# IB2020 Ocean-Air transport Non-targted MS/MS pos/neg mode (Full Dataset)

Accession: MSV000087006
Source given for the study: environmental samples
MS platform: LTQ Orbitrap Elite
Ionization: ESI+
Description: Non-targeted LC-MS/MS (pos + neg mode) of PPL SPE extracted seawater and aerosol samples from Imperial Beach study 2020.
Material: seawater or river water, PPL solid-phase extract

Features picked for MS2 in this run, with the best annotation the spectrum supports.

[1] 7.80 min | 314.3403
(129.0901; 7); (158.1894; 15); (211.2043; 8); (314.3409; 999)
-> Composition C20H44NO+; not identified further.
Assigned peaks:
- 158.1894 C10H24N+ (C10H20O lost)
- 314.3409 precursor
Possible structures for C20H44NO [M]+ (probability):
- dimethyl-(nonoxymethyl)-octylazanium, CCCCCCCCCOC[N+](C)(C)CCCCCCCC (10%)
- not listed (90%)

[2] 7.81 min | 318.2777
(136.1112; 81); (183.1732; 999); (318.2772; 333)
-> Composition C21H36NO+; not identified further. Class: Benzene and substituted derivatives.
Assigned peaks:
- 136.1112 C9H14N+ (C12H22O lost)
- 183.1732 C12H23O+ (C9H13N lost)
- 318.2772 precursor

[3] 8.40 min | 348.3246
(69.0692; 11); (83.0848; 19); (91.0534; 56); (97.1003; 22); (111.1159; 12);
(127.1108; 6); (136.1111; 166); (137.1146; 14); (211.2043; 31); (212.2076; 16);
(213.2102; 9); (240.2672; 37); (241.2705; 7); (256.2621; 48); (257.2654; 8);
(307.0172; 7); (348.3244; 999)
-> Composition C23H42NO+; not identified further. Class: Benzene and substituted derivatives.
Assigned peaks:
- 69.0692 C5H9+
- 83.0848 C6H11+
- 91.0534 C7H7+
- 97.1003 C7H13+
- 111.1159 C8H15+
- 136.1111 C9H14N+
- 211.2043 C14H27O+ (C9H15N lost)
- 240.2672 C16H34N+ (C7H8O lost)
- 256.2621 C16H34NO+ (C7H8 lost)
- 348.3244 precursor

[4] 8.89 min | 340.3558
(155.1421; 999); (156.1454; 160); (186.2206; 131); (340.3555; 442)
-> Composition C22H46NO+; not identified further.
Assigned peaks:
- 155.1421 C10H19O+ (C12H27N lost)
- 186.2206 C12H28N+ (C10H18O lost)
- 340.3555 precursor

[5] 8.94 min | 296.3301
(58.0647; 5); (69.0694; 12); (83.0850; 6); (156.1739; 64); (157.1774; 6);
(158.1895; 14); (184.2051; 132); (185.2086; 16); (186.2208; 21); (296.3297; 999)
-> Composition C20H42N+; not identified further.
Assigned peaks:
- 69.0694 C5H9+
- 83.0850 C6H11+
- 156.1739 C10H22N+ (C10H20 lost)
- 158.1895 C10H24N+ (C10H18 lost)
- 184.2051 C12H26N+ (C8H16 lost)
- 186.2208 C12H28N+ (C8H14 lost)
- 296.3297 precursor

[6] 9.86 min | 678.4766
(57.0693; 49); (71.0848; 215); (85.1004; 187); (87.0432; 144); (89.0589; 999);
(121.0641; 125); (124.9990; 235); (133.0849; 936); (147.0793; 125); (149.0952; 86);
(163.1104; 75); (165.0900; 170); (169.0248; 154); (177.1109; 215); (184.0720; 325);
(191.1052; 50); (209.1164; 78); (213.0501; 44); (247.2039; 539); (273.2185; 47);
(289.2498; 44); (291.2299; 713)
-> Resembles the [M+NH4]+ spectrum of Nonoxynol-9 (CCCCCCCCCc1ccc(OCCOCCOCCOCCOCCOCCOCCOCCOCCO)cc1, m/z 634.4525); the precursor differs by +C2H4O. Ion C35H68NO11+, neutral C35H64O11. The formula is firmer than the structure.
Assigned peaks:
- 57.0693 C4H9+
- 71.0848 C5H11+
- 85.1004 C6H13+
- 87.0432 C4H7O2+
- 89.0589 C4H9O2+
- 121.0641 C8H9O+
- 133.0849 C6H13O3+
- 147.0793 C10H11O+
- 149.0952 C10H13O+
- 163.1104 C11H15O+
- 165.0900 C10H13O2+
- 177.1109 C8H17O4+
- 191.1052 C12H15O2+
- 209.1164 C12H17O3+
- 247.2039 C17H27O+
- 273.2185 C19H29O+
- 291.2299 C19H31O2+

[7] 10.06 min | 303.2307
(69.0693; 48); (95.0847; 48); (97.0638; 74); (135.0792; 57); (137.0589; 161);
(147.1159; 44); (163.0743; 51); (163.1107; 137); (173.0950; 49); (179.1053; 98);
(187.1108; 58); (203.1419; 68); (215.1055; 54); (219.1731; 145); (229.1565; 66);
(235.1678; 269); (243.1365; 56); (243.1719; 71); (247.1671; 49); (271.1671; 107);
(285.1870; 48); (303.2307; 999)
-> Composition C20H31O2+; not identified further.
Assigned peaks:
- 69.0693 C5H9+
- 95.0847 C7H11+
- 97.0638 C6H9O+
- 135.0792 C9H11O+ (C11H20O lost)
- 137.0589 C8H9O2+ (C12H22 lost)
- 147.1159 C11H15+ (C9H16O2 lost)
- 163.0743 C10H11O2+ (C10H20 lost)
- 163.1107 C11H15O+ (C9H16O lost)
- 173.0950 C12H13O+ (C8H18O lost)
- 179.1053 C11H15O2+ (C9H16 lost)
- 187.1108 C13H15O+ (C7H16O lost)
- 203.1419 C14H19O+ (C6H12O lost)
- 219.1731 C15H23O+ (C5H8O lost)
- 229.1565 C16H21O+ (C4H10O lost)
- 235.1678 C15H23O2+ (C5H8 lost)
- 243.1719 C17H23O+ (C3H8O lost)
- 247.1671 C16H23O2+ (C4H8 lost)
- 303.2307 precursor

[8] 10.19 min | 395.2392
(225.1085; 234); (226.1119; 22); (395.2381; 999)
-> Composition C20H36NaO6+; not identified further.
Assigned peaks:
- 225.1085 C10H18NaO4+ (C10H18O2 lost)
- 395.2381 precursor

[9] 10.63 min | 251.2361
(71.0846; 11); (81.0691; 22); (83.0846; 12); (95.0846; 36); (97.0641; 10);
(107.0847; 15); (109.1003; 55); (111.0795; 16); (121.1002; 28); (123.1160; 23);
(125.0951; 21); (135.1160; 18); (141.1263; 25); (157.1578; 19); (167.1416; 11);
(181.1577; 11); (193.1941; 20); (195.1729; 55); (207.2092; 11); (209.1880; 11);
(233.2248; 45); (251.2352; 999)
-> Likely formula C17H30O ([M+H]+, ion C17H31O+).
Assigned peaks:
- 71.0846 C5H11+ (C12H20O lost)
- 81.0691 C6H9+ (C11H22O lost)
- 83.0846 C6H11+ (C11H20O lost)
- 95.0846 C7H11+ (C10H20O lost)
- 97.0641 C6H9O+ (C11H22 lost)
- 107.0847 C8H11+ (C9H20O lost)
- 109.1003 C8H13+ (C9H18O lost)
- 111.0795 C7H11O+ (C10H20 lost)
- 121.1002 C9H13+ (C8H18O lost)
- 123.1160 C9H15+ (C8H16O lost)
- 125.0951 C8H13O+ (C9H18 lost)
- 135.1160 C10H15+ (C7H16O lost)
- 141.1263 C9H17O+ (C8H14 lost)
- 157.1578 C10H21O+ (C7H10 lost)
- 167.1416 C11H19O+ (C6H12 lost)
- 181.1577 C12H21O+ (C5H10 lost)
- 193.1941 C14H25+ (C3H6O lost)
- 195.1729 C13H23O+ (C4H8 lost)
- 207.2092 C15H27+ (C2H4O lost)
- 209.1880 C14H25O+ (C3H6 lost)
- 233.2248 C17H29+ (H2O lost)
- 251.2352 precursor
Possible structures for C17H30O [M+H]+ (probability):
- 5,5-dimethyl-3-nonylcyclohex-2-en-1-one, CCCCCCCCCC1=CC(=O)CC(C)(C)C1 (26%)
- not listed (74%)

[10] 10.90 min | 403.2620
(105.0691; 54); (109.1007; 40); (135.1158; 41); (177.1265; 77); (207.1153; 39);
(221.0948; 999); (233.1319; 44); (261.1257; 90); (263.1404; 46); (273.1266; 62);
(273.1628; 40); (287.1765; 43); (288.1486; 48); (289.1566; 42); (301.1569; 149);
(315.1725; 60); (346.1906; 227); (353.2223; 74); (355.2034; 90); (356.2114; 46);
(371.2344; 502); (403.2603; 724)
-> Ion formula probably C28H35O2+.
Assigned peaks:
- 105.0691 C8H9+
- 109.1007 C8H13+
- 135.1158 C10H15+
- 177.1265 C12H17O+
- 221.0948 C16H13O+ (C12H22O lost)
- 233.1319 C18H17+ (C10H18O2 lost)
- 261.1257 C19H17O+ (C9H18O lost)
- 263.1404 C19H19O+ (C9H16O lost)
- 289.1566 C21H21O+ (C7H14O lost)
- 301.1569 C22H21O+ (C6H14O lost)
- 315.1725 C23H23O+ (C5H12O lost)
- 346.1906 C24H26O2+•
- 355.2034 C26H27O+ (C2H8O lost)
- 371.2344 C27H31O+ (CH4O lost)
- 403.2603 precursor

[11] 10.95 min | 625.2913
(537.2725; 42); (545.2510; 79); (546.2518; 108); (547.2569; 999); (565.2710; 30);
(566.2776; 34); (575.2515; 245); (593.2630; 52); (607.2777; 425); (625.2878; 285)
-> Formula only (level 4): C32H38F2N6O5, [M+H]+.
Assigned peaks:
- 545.2510 C31H34FN4O4+ (CH5FN2O lost)
- 575.2515 C31H34FN5O5+•
- 593.2630 C31H35F2N6O4+ (CH4O lost)
- 607.2777 C32H37F2N6O4+ (H2O lost)
- 625.2878 precursor

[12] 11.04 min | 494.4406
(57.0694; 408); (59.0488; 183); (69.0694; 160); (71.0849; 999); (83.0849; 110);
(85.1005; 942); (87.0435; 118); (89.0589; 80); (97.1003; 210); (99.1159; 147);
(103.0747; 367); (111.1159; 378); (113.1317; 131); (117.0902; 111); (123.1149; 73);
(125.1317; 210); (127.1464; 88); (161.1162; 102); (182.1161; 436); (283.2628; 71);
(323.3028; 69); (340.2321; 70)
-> Composition C27H60NO6+; not identified further. Class: Organooxygen compounds.
Assigned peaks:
- 57.0694 C4H9+
- 59.0488 C3H7O+
- 69.0694 C5H9+
- 71.0849 C5H11+
- 83.0849 C6H11+
- 85.1005 C6H13+
- 87.0435 C4H7O2+
- 97.1003 C7H13+
- 99.1159 C7H15+
- 103.0747 C5H11O2+
- 111.1159 C8H15+
- 113.1317 C8H17+
- 117.0902 C6H13O2+
- 125.1317 C9H17+
- 127.1464 C9H19+
- 161.1162 C8H17O3+
- 182.1161 C10H16NO2+

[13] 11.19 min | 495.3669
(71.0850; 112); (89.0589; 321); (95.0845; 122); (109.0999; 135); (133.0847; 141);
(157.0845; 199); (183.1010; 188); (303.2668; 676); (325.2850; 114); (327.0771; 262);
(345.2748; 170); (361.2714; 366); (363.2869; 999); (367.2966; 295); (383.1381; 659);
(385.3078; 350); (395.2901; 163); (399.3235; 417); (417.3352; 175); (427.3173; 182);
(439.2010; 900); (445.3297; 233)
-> Likely formula C29H50O6 ([M+H]+, ion C29H51O6+).
Assigned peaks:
- 71.0850 C5H11+
- 95.0845 C7H11+
- 109.0999 C8H13+
- 157.0845 C8H13O3+
- 183.1010 C10H15O3+
- 303.2668 C21H35O+ (C8H16O5 lost)
- 361.2714 C23H37O3+ (C6H14O3 lost)
- 363.2869 C23H39O3+ (C6H12O3 lost)
- 367.2966 C26H39O+ (C3H12O5 lost)
- 385.3078 C26H41O2+ (C3H10O4 lost)
- 399.3235 C27H43O2+ (C2H8O4 lost)
- 427.3173 C28H43O3+ (CH8O3 lost)
- 445.3297 C28H45O4+ (CH6O2 lost)

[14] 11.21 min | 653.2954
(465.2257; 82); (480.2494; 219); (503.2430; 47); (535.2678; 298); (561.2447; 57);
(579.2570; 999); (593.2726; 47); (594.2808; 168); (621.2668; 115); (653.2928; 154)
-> Likely formula C37H40N4O7 ([M+H]+, ion C37H41N4O7+). Class: Tetrapyrroles and derivatives.
Assigned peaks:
- 480.2494 C32H34NO3+ (C5H7N3O4 lost)
- 535.2678 C33H35N4O3+ (C4H6O4 lost)
- 561.2447 C34H33N4O4+ (C3H8O3 lost)
- 579.2570 C34H35N4O5+ (C3H6O2 lost)
- 593.2726 C35H37N4O5+ (C2H4O2 lost)
- 621.2668 C36H37N4O6+ (CH4O lost)
- 653.2928 precursor
Possible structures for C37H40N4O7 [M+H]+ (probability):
- C=Cc1c(C)c2cc3nc(c4c5nc(cc6[nH]c(cc1[nH]2)c(C)c6CC)C(C)=C5C(=O)OC4(OC)C(=O)OC)C(CCC(=O)OC)C3C (30%)
- C=Cc1c2[nH]c(c1C)C=C1N=C(C(=C(O)C(=O)OC)C3=NC(=CC4=NC(=C2)C(C)=C4CC)C(C)=C3C(=O)OC)C(CCC(=O)OC)C1C (24%)
- CCC1=C(C=O)c2cc3[nH]c(cc4nc(c5c6[nH]c(cc1n2)c(C)c6C(=O)C5(OC)C(=O)OC)C(CCC(=O)OC)C4C)c(C)c3CC (in silico) (3%)
- not listed (43%)

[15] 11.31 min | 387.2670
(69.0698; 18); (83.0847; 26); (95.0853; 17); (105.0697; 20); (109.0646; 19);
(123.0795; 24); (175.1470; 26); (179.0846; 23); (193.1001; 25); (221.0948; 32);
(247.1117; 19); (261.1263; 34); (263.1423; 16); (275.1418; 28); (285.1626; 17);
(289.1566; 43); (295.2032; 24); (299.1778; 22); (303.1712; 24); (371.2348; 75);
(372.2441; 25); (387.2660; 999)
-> The ion is best explained as C28H35O+.
Assigned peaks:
- 69.0698 C5H9+
- 83.0847 C6H11+
- 95.0853 C7H11+
- 105.0697 C8H9+
- 109.0646 C7H9O+
- 123.0795 C8H11O+
- 175.1470 C13H19+
- 179.0846 C14H11+
- 193.1001 C15H13+ (C13H22O lost)
- 221.0948 C16H13O+ (C12H22 lost)
- 261.1263 C19H17O+ (C9H18 lost)
- 275.1418 C20H19O+ (C8H16 lost)
- 285.1626 C22H21+ (C6H14O lost)
- 289.1566 C21H21O+ (C7H14 lost)
- 295.2032 C21H27O+ (C7H8 lost)
- 299.1778 C23H23+ (C5H12O lost)
- 303.1712 C22H23O+ (C6H12 lost)
- 371.2348 C27H31O+ (CH4 lost)
- 387.2660 precursor
